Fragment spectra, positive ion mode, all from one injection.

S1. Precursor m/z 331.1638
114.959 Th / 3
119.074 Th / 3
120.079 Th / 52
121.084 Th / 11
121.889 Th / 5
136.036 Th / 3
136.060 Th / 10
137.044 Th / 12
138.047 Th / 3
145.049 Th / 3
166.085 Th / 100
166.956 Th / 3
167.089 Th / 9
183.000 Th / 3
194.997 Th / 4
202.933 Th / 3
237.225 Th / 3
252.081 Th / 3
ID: Composition C18H23N2O4+; not identified further. Likely class: Carboxylic acids and derivatives. Observed at 47 s.
Peak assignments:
- m/z 166.085 C9H12NO2+ loss of C9H11NO2
- m/z 136.060 C4H10NO4+ loss of C14H13N
- m/z 120.079 C8H10N+

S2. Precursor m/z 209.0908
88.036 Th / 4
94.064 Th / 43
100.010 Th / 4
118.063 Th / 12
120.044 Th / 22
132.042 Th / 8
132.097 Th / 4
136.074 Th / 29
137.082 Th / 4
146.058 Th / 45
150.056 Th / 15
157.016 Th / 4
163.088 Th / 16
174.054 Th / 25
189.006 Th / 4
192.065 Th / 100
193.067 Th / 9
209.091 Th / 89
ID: [M+H]+ of Kynurenine (C10H12N2O3); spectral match. Nc1ccccc1C(=O)CC(N)C(=O)O. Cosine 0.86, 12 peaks. Observed at 48 s.
Peak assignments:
- m/z 209.091 precursor
- m/z 192.065 C10H10NO3+ loss of NH3
- m/z 174.054 C10H8NO2+ loss of H2O + NH3
- m/z 146.058 C9H8NO+ loss of CH5NO2
- m/z 136.074 C8H10NO+ (*CC(=O)c1ccccc1N)
- m/z 120.044 C7H6NO+ (*C(=O)c1ccccc1N)
- m/z 118.063 C8H8N+ loss of C2H5NO3
- m/z 94.064 C6H8N+ (*c1ccccc1N)

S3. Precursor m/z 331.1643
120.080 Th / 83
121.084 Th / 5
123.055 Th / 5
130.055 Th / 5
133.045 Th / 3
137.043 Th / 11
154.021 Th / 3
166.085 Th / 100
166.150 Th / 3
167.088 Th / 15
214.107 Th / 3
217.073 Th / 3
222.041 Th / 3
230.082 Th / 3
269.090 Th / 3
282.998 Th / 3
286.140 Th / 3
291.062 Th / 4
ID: Composition C18H23N2O4+; not identified further. Observed at 48 s.
Peak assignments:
- m/z 166.085 C9H12NO2+ loss of C9H11NO2
- m/z 123.055 C6H7N2O+
- m/z 120.080 C8H10N+

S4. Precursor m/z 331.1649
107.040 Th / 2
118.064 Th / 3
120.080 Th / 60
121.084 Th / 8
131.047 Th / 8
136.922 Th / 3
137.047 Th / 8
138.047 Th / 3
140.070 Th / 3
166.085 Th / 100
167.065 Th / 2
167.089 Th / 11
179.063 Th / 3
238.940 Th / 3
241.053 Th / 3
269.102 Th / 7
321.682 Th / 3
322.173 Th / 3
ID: Composition C18H23N2O4+; not identified further. Likely class: Carboxylic acids and derivatives. Observed at 53 s.
Peak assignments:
- m/z 166.085 C9H12NO2+ loss of C9H11NO2
- m/z 131.047 C9H7O+
- m/z 120.080 C8H10N+

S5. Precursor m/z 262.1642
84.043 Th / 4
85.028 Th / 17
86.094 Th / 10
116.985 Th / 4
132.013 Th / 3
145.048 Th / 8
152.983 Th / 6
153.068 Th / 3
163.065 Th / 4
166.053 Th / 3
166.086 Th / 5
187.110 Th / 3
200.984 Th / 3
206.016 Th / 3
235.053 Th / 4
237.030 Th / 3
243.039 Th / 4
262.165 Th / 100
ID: Lipid: CAR 5:0;O (C12H23NO5, [M+H]+). Only the carbons, unsaturation and extra oxygens of the chain are known. Observed at 54 s.
Peak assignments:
- m/z 262.165 precursor
- m/z 166.086 C9H12NO2+ loss of C3H12O3
- m/z 145.048 C6H9O4+ loss of C6H15NO
- m/z 85.028 C4H5O2+ loss of C8H19NO3
- m/z 84.043 C4H6NO+ loss of C8H18O4

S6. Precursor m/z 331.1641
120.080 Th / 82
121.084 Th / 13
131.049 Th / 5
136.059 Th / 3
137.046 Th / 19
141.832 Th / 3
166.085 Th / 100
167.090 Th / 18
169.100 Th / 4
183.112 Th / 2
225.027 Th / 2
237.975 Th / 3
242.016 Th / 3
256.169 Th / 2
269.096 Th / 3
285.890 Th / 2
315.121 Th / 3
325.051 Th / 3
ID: Composition C18H23N2O4+; not identified further. Likely class: Carboxylic acids and derivatives. Observed at 54 s.
Peak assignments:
- m/z 166.085 C9H12NO2+ loss of C9H11NO2
- m/z 131.049 C9H7O+
- m/z 120.080 C8H10N+

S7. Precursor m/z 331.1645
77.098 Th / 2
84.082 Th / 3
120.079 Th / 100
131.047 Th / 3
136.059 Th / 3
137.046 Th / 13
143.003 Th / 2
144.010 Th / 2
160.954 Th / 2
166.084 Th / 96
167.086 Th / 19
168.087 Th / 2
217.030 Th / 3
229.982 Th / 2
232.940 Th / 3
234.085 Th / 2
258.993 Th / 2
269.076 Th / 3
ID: Composition C18H23N2O4+; not identified further. Likely class: Carboxylic acids and derivatives. Observed at 55 s.
Peak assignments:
- m/z 166.084 C9H12NO2+ loss of C9H11NO2
- m/z 120.079 C8H10N+

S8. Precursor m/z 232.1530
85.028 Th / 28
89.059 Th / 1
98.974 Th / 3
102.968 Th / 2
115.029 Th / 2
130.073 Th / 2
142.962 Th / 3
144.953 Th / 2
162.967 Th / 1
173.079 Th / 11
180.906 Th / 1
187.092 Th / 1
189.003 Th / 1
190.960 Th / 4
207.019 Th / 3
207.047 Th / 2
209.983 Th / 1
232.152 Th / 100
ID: Composition C11H22NO4+; not identified further. Observed at 56 s.
Peak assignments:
- m/z 232.152 precursor
- m/z 173.079 C8H13O4+ loss of C3H9N
- m/z 89.059 C4H9O2+ loss of C7H13NO2
- m/z 85.028 C4H5O2+ loss of C7H17NO2

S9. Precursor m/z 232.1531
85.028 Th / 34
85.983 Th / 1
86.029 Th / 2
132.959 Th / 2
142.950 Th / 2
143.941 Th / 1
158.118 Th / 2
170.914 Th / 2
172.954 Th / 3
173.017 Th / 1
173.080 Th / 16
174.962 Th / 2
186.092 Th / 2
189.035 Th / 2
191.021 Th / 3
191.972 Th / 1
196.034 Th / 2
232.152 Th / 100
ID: Composition C11H22NO4+; not identified further. Observed at 58 s.
Peak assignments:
- m/z 232.152 precursor
- m/z 173.080 C8H13O4+ loss of C3H9N
- m/z 158.118 C8H16NO2+ loss of C3H6O2
- m/z 85.028 C4H5O2+ loss of C7H17NO2

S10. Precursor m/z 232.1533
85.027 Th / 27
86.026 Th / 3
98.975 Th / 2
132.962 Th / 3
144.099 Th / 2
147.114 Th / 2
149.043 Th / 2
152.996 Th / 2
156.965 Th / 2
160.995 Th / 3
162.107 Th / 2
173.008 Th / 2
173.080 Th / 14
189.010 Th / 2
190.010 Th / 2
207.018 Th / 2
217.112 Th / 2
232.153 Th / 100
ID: Fragments are those of a acylcarnitine. Mass fits CAR 4:0, C11H21NO4, as [M+H]+. The spectrum gives chain length, not branching or attachment site. Observed at 59 s.
Peak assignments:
- m/z 232.153 precursor
- m/z 173.080 C8H13O4+ loss of C3H9N
- m/z 85.027 C4H5O2+ loss of C7H17NO2

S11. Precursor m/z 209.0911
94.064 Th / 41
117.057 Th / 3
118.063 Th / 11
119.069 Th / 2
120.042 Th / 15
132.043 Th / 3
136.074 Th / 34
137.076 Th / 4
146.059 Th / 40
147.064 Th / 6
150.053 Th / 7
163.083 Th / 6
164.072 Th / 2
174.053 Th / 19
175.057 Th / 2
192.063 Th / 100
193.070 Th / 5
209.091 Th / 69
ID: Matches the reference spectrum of Kynurenine. Formula C10H12N2O3, ion [M+H]+, structure Nc1ccccc1C(=O)CC(N)C(=O)O. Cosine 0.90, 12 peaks. Observed at 64 s.
Peak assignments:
- m/z 209.091 precursor
- m/z 192.063 C10H10NO3+ loss of NH3
- m/z 174.053 C10H8NO2+ loss of H2O + NH3
- m/z 150.053 C8H8NO2+ loss of C2H5NO
- m/z 146.059 C9H8NO+ loss of CH5NO2
- m/z 136.074 C8H10NO+ (*CC(=O)c1ccccc1N)
- m/z 120.042 C7H6NO+ (*C(=O)c1ccccc1N)
- m/z 118.063 C8H8N+ loss of C2H5NO3
- m/z 94.064 C6H8N+ (*c1ccccc1N)

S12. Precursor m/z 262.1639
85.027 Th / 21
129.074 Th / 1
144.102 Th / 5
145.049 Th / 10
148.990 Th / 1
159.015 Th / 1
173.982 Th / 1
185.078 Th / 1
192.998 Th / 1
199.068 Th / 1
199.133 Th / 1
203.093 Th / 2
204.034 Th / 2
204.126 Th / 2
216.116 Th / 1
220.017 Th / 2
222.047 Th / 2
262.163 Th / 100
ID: Lipid: CAR 5:0;O (C12H23NO5, [M+H]+). Observed at 64 s.
Peak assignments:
- m/z 262.163 precursor
- m/z 199.133 C11H19O3+ loss of CH5NO2
- m/z 185.078 C9H13O4+ loss of C3H11NO
- m/z 145.049 C6H9O4+ loss of C6H15NO
- m/z 144.102 C7H14NO2+ loss of C5H10O3
- m/z 85.027 C4H5O2+ loss of C8H19NO3

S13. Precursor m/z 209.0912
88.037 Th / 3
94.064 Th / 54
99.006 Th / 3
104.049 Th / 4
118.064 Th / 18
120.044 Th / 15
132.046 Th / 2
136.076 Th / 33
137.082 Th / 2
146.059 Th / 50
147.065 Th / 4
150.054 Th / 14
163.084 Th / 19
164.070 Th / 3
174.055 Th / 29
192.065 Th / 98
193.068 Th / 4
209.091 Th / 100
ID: [M+H]+ of Kynurenine (C10H12N2O3); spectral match. Nc1ccccc1C(=O)CC(N)C(=O)O. Compound class: Organic oxygen compounds > Organooxygen compounds. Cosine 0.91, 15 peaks. Observed at 65 s.
Peak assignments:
- m/z 209.091 precursor
- m/z 192.065 C10H10NO3+ loss of NH3
- m/z 174.055 C10H8NO2+ loss of H2O + NH3
- m/z 164.070 C9H10NO2+ loss of CH3NO
- m/z 163.084 C9H11N2O+ loss of CH2O2
- m/z 150.054 C8H8NO2+ loss of C2H5NO
- m/z 146.059 C9H8NO+ loss of CH5NO2
- m/z 136.076 C8H10NO+ (*CC(=O)c1ccccc1N)
- m/z 120.044 C7H6NO+ (*C(=O)c1ccccc1N)
- m/z 118.064 C8H8N+ loss of C2H5NO3
- m/z 104.049 C7H6N+ loss of C3H7NO3
- m/z 99.006 C4H3O3+ loss of C6H10N2
- m/z 94.064 C6H8N+ (*c1ccccc1N)

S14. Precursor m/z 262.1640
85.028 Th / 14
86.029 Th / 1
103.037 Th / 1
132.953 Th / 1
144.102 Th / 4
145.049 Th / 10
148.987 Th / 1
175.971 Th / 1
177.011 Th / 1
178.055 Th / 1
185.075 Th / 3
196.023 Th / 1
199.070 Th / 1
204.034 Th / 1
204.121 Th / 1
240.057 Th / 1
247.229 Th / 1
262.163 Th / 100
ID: Fragments are those of a acylcarnitine. Mass fits CAR 5:0;O, C12H23NO5, as [M+H]+. Observed at 65 s.
Peak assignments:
- m/z 262.163 precursor
- m/z 204.121 C9H18NO4+ loss of C3H6O
- m/z 145.049 C6H9O4+ loss of C6H15NO
- m/z 144.102 C7H14NO2+ loss of C5H10O3
- m/z 103.037 C4H7O3+ loss of C8H17NO2
- m/z 85.028 C4H5O2+ loss of C8H19NO3

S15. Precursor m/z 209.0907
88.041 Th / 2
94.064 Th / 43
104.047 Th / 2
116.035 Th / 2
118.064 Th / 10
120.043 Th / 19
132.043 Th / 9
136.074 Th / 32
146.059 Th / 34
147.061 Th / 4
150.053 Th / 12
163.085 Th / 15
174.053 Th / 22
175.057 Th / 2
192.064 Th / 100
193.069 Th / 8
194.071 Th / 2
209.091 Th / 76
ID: Putatively Kynurenine (C10H12N2O3, [M+H]+): Nc1ccccc1C(=O)CC(N)C(=O)O. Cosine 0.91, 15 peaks. Observed at 67 s.
Peak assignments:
- m/z 209.091 precursor
- m/z 192.064 C10H10NO3+ loss of NH3
- m/z 174.053 C10H8NO2+ loss of H2O + NH3
- m/z 163.085 C9H11N2O+ loss of CH2O2
- m/z 150.053 C8H8NO2+ loss of C2H5NO
- m/z 146.059 C9H8NO+ loss of CH5NO2
- m/z 136.074 C8H10NO+ (*CC(=O)c1ccccc1N)
- m/z 132.043 C8H6NO+ loss of C2H7NO2
- m/z 120.043 C7H6NO+ (*C(=O)c1ccccc1N)
- m/z 118.064 C8H8N+ loss of C2H5NO3
- m/z 104.047 C7H6N+ loss of C3H7NO3
- m/z 94.064 C6H8N+ (*c1ccccc1N)

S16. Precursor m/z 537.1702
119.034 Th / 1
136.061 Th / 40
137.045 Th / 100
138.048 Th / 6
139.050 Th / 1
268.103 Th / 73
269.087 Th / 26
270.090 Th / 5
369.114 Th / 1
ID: Composition C20H25N8O10+; not identified further. Likely class: Purine nucleosides. Observed at 68 s.
Structure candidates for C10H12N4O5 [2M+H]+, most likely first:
- Inosine, O=c1nc[nH]c2c1ncn2C1OC(CO)C(O)C1O 0.30
- not listed 0.70

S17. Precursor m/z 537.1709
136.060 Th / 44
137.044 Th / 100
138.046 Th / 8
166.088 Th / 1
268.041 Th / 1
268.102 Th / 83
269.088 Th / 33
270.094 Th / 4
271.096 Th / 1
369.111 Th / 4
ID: Composition C20H25N8O10+; not identified further. Likely class: Purine nucleosides. Observed at 69 s.
Structure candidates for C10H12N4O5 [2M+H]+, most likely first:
- Inosine, O=c1nc[nH]c2c1ncn2C1OC(CO)C(O)C1O 0.30
- not listed 0.70

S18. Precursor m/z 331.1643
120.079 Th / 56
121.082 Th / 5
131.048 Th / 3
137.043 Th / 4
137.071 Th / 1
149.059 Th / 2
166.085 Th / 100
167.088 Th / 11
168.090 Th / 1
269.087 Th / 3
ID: Composition C18H23N2O4+; not identified further. Observed at 70 s.
Peak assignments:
- m/z 166.085 C9H12NO2+ loss of C9H11NO2
- m/z 120.079 C8H10N+

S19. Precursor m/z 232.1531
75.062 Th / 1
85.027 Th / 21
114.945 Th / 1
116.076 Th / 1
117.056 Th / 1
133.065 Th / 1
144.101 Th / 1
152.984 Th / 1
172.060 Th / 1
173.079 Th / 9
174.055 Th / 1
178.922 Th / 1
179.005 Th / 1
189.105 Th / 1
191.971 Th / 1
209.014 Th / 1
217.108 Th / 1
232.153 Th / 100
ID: CAR 4:0, C11H21NO4, [M+H]+; acylcarnitine by its class-specific fragments. Branching and the place of the chain on the backbone are not determined. Observed at 91 s.
Peak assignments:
- m/z 232.153 precursor
- m/z 173.079 C8H13O4+ loss of C3H9N
- m/z 144.101 C7H14NO2+ loss of C4H8O2
- m/z 133.065 C9H9O+ loss of C2H13NO3
- m/z 85.027 C4H5O2+ loss of C7H17NO2

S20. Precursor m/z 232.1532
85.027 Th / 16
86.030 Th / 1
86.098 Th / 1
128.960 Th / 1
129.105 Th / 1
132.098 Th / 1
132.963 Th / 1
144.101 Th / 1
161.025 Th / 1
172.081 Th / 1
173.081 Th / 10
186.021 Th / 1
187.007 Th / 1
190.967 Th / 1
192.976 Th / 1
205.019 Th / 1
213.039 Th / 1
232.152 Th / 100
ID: [M+H]+ of CAR 4:0, C11H21NO4 (rule-based lipid annotation). The spectrum gives chain length, not branching or attachment site. Observed at 93 s.
Peak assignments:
- m/z 232.152 precursor
- m/z 173.081 C8H13O4+ loss of C3H9N
- m/z 144.101 C7H14NO2+ loss of C4H8O2
- m/z 85.027 C4H5O2+ loss of C7H17NO2

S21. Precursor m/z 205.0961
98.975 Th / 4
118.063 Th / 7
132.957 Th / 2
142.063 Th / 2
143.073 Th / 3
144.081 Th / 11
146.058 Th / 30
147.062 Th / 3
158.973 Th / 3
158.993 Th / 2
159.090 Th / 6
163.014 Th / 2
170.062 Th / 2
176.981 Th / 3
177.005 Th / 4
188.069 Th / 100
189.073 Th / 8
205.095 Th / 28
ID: Putatively Tryptophan (C11H12N2O2, [M+H]+): NC(Cc1c[nH]c2ccccc12)C(=O)O Ambiguous: O=C(O)CNCc1c[nH]c2ccccc12 fits too. Class: Indoles and derivatives. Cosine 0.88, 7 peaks. Observed at 125 s.
Peak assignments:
- m/z 205.095 precursor
- m/z 188.069 C11H10NO2+ loss of NH3
- m/z 159.090 C10H11N2+ loss of CH2O2
- m/z 146.058 C9H8NO+ loss of C2H5NO
- m/z 144.081 C10H10N+ loss of CH3NO2
- m/z 142.063 C10H8N+ loss of CH5NO2
- m/z 118.063 C8H8N+ loss of C3H5NO2

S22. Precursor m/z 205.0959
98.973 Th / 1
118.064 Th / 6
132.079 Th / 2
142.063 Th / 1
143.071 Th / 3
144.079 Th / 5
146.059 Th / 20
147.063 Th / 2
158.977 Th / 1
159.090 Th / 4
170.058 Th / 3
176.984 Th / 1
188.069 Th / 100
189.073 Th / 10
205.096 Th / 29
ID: C11H12N2O2, seen as [M+H]+. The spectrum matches Tryptophan, NC(Cc1c[nH]c2ccccc12)C(=O)O (MSI level 2). Ambiguous: O=C(O)CNCc1c[nH]c2ccccc12 fits too. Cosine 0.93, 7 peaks. Observed at 128 s.
Peak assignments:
- m/z 205.096 precursor
- m/z 188.069 C11H10NO2+ loss of NH3
- m/z 170.058 C11H8NO+ loss of H2O + NH3
- m/z 159.090 C10H11N2+ loss of CH2O2
- m/z 146.059 C9H8NO+ loss of C2H5NO
- m/z 144.079 C10H10N+ loss of CH3NO2
- m/z 132.079 C9H10N+ loss of C2H3NO2
- m/z 118.064 C8H8N+ loss of C3H5NO2

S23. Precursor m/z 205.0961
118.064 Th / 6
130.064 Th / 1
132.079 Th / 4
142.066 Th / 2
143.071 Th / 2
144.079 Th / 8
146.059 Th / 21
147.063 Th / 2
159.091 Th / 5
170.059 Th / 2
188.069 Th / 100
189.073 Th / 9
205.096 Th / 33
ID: Putatively Tryptophan (C11H12N2O2, [M+H]+): NC(Cc1c[nH]c2ccccc12)C(=O)O Ambiguous: O=C(O)CNCc1c[nH]c2ccccc12 fits too. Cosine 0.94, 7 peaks. Observed at 129 s.
Peak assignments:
- m/z 205.096 precursor
- m/z 188.069 C11H10NO2+ loss of NH3
- m/z 170.059 C11H8NO+ loss of H2O + NH3
- m/z 159.091 C10H11N2+ loss of CH2O2
- m/z 146.059 C9H8NO+ loss of C2H5NO
- m/z 144.079 C10H10N+ loss of CH3NO2
- m/z 132.079 C9H10N+ loss of C2H3NO2
- m/z 118.064 C8H8N+ loss of C3H5NO2

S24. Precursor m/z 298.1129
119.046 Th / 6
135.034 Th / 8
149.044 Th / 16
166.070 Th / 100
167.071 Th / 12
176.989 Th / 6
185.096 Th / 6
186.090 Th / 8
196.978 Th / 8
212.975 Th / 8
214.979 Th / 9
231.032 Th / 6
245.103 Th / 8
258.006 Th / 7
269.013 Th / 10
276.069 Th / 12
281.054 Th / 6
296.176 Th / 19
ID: Composition C11H16N5O5+; not identified further. Observed at 134 s.
Peak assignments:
- m/z 119.046 C3H7N2O3+ loss of C8H9N3O2

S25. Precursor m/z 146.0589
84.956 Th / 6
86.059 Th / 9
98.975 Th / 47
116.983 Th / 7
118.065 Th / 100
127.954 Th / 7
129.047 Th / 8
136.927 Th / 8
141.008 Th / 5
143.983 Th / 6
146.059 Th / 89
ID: Composition C9H8NO+; not identified further. Observed at 140 s.
Peak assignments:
- m/z 146.059 precursor
- m/z 118.065 C8H8N+ loss of CO

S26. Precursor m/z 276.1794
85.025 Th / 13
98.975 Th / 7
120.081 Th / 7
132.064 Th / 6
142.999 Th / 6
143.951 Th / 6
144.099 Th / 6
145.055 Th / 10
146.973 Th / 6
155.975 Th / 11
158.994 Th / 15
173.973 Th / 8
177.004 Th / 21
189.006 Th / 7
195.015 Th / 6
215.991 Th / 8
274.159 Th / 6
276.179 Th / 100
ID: Unknown. Observed at 149 s.

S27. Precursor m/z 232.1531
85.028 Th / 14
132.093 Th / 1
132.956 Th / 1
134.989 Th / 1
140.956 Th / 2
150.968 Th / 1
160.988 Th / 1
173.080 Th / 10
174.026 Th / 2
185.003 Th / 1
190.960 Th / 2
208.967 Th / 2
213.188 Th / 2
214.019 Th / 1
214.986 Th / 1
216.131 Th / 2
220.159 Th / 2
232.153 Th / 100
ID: Composition C11H22NO4+; not identified further. Observed at 157 s.
Peak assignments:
- m/z 232.153 precursor
- m/z 173.080 C8H13O4+ loss of C3H9N
- m/z 85.028 C4H5O2+ loss of C7H17NO2

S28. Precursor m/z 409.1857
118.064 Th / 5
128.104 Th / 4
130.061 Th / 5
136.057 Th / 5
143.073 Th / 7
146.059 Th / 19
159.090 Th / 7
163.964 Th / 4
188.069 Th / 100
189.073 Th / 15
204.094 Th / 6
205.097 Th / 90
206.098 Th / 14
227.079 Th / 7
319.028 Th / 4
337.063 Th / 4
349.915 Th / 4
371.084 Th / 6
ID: Composition C22H25N4O4+; not identified further. Likely class: Indoles and derivatives. Observed at 169 s.
Peak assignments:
- m/z 227.079 C13H11N2O2+ loss of C9H14N2O2
- m/z 205.097 C11H13N2O2+
- m/z 188.069 C11H10NO2+
- m/z 159.090 C10H11N2+
- m/z 146.059 C9H8NO+
- m/z 130.061 C4H8N3O2+
- m/z 118.064 C8H8N+

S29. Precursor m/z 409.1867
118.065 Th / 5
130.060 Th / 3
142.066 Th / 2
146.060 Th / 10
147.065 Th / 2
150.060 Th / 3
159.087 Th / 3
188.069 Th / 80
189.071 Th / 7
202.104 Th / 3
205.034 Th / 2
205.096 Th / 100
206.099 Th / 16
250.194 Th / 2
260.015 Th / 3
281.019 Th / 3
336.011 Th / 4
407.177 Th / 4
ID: Composition C22H25N4O4+; not identified further. Likely class: Indoles and derivatives. Observed at 170 s.
Peak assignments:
- m/z 205.096 C11H13N2O2+
- m/z 188.069 C11H10NO2+
- m/z 146.060 C9H8NO+
- m/z 118.065 C8H8N+

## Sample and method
Source: Mus musculus
Mass spectrometer: maXis
Title: CalTech murine model autism study
